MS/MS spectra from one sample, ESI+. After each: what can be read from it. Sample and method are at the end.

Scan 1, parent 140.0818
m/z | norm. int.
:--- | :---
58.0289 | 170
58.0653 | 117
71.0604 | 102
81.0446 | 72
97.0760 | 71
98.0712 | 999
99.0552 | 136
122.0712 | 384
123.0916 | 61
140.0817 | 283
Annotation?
Ion C6H10N3O+, likely [M+H]+ of C6H9N3O; structure open. Confidence 0.85. RT = 10.0 min

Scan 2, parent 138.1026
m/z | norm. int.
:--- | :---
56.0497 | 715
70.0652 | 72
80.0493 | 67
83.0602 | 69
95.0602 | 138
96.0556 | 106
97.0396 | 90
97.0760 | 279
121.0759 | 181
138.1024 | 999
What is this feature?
Composition C7H12N3+; not identified further. Confidence 1.00. RT = 10.0 min

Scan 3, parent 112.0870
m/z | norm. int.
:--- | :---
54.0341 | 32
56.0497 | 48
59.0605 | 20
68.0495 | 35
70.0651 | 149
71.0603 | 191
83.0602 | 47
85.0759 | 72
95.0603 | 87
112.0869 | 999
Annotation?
Composition C5H10N3+; not identified further. Confidence 1.00. RT = 10.0 min

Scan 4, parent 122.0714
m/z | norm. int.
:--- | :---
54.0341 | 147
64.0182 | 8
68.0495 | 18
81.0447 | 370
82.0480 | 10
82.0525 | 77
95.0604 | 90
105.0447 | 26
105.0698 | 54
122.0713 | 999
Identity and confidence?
Composition C6H8N3+; not identified further. Confidence 1.00. RT = 10.0 min

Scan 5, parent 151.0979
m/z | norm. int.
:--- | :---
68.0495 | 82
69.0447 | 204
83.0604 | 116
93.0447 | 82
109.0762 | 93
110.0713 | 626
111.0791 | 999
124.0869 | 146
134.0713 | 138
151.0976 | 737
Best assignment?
Composition C7H11N4+; not identified further. Confidence 0.99. RT = 10.0 min

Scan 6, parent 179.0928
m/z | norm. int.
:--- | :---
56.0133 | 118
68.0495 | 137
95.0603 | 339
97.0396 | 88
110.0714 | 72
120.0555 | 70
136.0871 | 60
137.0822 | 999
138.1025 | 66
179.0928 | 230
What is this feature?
Composition C8H11N4O+; not identified further. Class: Azoles. Confidence 1.00. RT = 10.0 min

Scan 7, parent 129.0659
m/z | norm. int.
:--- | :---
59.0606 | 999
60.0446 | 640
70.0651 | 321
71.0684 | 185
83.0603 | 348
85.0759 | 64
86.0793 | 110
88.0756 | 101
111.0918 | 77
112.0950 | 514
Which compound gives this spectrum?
Composition C5H9N2O2+; not identified further. Confidence 0.99. RT = 10.0 min

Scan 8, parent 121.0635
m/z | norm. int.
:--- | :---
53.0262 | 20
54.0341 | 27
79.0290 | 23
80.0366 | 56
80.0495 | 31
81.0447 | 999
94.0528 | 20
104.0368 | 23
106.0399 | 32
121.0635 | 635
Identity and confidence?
Unassigned. RT = 10.0 min

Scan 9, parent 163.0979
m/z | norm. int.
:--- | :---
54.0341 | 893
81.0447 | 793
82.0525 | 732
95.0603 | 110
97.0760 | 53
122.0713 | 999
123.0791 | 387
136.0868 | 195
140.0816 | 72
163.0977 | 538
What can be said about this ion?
Composition C8H11N4+; not identified further. Confidence 1.00. RT = 10.0 min

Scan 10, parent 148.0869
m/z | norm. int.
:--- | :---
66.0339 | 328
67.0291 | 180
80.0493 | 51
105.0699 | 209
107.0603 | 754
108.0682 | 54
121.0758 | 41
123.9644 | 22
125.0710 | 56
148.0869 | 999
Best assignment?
Composition C8H10N3+; not identified further. Confidence 1.00. RT = 10.0 min

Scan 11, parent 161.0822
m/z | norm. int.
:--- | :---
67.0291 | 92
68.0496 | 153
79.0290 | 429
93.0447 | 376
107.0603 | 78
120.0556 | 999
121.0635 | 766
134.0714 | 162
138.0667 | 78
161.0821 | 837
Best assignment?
Composition C8H9N4+; not identified further. Confidence 1.00. RT = 10.0 min

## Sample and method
Species: Mus musculus
MS platform: Q Exactive
Dataset: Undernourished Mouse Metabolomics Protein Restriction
